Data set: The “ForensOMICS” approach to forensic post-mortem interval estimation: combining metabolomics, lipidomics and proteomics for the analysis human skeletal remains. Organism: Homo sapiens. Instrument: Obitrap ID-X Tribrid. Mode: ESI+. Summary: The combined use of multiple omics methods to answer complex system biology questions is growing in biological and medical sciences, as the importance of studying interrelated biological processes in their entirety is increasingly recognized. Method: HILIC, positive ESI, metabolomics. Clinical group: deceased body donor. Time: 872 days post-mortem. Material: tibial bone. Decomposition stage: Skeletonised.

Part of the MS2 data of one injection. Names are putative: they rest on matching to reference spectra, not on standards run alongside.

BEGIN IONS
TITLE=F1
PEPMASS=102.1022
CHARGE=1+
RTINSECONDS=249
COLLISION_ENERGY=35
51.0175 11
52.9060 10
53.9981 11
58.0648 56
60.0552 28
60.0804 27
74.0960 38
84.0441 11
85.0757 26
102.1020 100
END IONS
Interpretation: Likely formula C4H11N3 ([M+H]+, ion C4H12N3+). Confidence 0.93.
Ranked candidates for C4H11N3 [M+H]+: 8% 2-propylguanidine, CCCN=C(N)N | 4% N-amino-N'-propylmethanimidamide, CCCN=CNN | 88% not listed

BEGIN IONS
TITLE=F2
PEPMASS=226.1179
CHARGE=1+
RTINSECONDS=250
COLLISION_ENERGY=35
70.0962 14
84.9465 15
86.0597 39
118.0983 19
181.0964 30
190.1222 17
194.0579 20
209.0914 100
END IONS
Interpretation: Assigned ions: 209.0914 C10H13N2O3+, 181.0964 C9H13N2O2+, 86.0597 C4H8NO+. Likely formula C10H15N3O3 ([M+H]+, ion C10H16N3O3+). Confidence 0.81.

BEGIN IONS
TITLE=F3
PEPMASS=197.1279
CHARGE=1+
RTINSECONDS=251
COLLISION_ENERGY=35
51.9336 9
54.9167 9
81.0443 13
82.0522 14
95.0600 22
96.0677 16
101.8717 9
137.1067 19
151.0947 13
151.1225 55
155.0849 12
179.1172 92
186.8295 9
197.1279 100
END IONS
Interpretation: Likely formula C10H16N2O2 ([M+H]+, ion C10H17N2O2+). Confidence 0.94.
Ranked candidates for C10H16N2O2 [M+H]+: 15% 7-(1H-imidazol-2-yl)heptanoic acid, O=C(O)CCCCCCc1ncc[nH]1 | 8% 7-(1H-imidazol-5-yl)heptanoic acid, O=C(O)CCCCCCc1cnc[nH]1 | 77% not listed

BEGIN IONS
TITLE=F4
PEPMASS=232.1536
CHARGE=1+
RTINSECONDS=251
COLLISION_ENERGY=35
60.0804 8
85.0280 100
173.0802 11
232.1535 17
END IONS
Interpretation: Losses: C3H9N (trimethylamine) to 173.0802. Marker ions: 85.0280 acylcarnitine marker, 60.0804 protonated trimethylamine. Lipid CAR 4:0 (C11H22NO4, [M]+), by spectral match.

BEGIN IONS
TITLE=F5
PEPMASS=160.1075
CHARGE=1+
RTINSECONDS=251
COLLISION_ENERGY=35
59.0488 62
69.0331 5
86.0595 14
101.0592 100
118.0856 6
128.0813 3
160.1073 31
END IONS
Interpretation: Fragment formulas: 101.0592 C5H9O2+, 59.0488 C3H7O+. Likely formula C6H13N3O2 ([M+H]+, ion C6H14N3O2+). Class: Carboxylic acids and derivatives. Confidence 1.00.
Ranked candidates for C6H13N3O2 [M+H]+: 49% Guanidinobutyric acid methyl ester, COC(=O)CCCNC(=N)N | 51% not listed

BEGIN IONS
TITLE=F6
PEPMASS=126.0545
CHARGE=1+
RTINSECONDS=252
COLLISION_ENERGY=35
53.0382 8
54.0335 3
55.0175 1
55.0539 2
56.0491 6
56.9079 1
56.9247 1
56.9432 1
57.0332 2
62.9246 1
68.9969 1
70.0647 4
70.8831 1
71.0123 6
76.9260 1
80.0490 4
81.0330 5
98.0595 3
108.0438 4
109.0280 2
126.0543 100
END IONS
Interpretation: Main product ions: 71.0123 C3H3O2+, 53.0382 C4H5+. Likely formula C6H7NO2 ([M+H]+, ion C6H8NO2+). Confidence 0.99.
Ranked candidates for C6H7NO2 [M+H]+: 6% 2-methyl-4H-1,4-oxazepin-5-one, CC1=CNC(=O)C=CO1 | 4% Cc1occc(=O)c1N (in silico) | 3% Cc1c(N)occc1=O (in silico) | 87% not listed

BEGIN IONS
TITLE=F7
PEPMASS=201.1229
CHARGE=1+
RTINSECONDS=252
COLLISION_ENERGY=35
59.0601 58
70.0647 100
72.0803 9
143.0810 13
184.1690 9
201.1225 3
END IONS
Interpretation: The ion is C9H17N2O3+. Confidence 0.99.

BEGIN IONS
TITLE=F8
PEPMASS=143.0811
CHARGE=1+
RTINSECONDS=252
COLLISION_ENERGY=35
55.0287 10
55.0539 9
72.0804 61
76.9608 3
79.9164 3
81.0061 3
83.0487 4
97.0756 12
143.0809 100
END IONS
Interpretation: The ion is C6H11N2O2+. Class: Carboxylic acids and derivatives. Confidence 1.00.

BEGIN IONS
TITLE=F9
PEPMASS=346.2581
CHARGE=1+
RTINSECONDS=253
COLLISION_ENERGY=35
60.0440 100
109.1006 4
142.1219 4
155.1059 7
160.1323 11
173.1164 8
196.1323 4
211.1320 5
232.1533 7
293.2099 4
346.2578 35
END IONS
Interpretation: Main product ions: 173.1164 C9H17O3+, 160.1323 C8H18NO2+, 60.0440 C2H6NO+. Formula only (level 4): C18H35NO5, [M+H]+.

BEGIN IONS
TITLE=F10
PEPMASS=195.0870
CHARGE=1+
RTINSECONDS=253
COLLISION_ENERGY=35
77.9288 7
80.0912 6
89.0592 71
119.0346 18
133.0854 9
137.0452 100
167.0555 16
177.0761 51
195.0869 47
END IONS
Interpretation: Fragments: 177.0761 C8H9N4O+, 167.0555 C6H7N4O2+, 137.0452 C5H5N4O+, 119.0346 C5H3N4+. Likely formula C8H10N4O2 ([M+H]+, ion C8H11N4O2+). Confidence 0.99.
Ranked candidates for C8H10N4O2 [M+H]+: 17% 9-(3-hydroxypropyl)-1H-purin-6-one, O=c1[nH]cnc2c1ncn2CCCO | 11% O=c1c2[nH]cnc2ncn1CCCO (in silico) | 3% OCCCOc1ncnc2nc[nH]c12 (in silico) | 69% not listed

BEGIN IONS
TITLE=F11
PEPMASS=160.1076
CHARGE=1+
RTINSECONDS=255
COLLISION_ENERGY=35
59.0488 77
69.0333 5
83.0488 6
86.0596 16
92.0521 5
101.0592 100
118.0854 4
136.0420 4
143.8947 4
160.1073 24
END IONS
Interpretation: Likely formula C6H13N3O2 ([M+H]+, ion C6H14N3O2+). Class: Carboxylic acids and derivatives. Confidence 0.99.
Ranked candidates for C6H13N3O2 [M+H]+: 49% Guanidinobutyric acid methyl ester, COC(=O)CCCNC(=N)N | 51% not listed

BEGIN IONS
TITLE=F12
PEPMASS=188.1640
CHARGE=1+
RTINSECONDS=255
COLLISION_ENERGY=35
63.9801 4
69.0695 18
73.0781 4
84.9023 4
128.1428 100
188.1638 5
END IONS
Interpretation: Fragment formulas: 128.1428 C8H18N+, 69.0695 C5H9+. The ion is C10H22NO2+. Class: Carboxylic acids and derivatives. Confidence 0.99.
Ranked candidates for C10H21NO2 [M+H]+: 14% 3S-aminodecanoic acid, CCCCCCCC(N)CC(=O)O | 3% (6-amino-2-methylheptan-2-yl) acetate, CC(=O)OC(C)(C)CCCC(C)N | 83% not listed
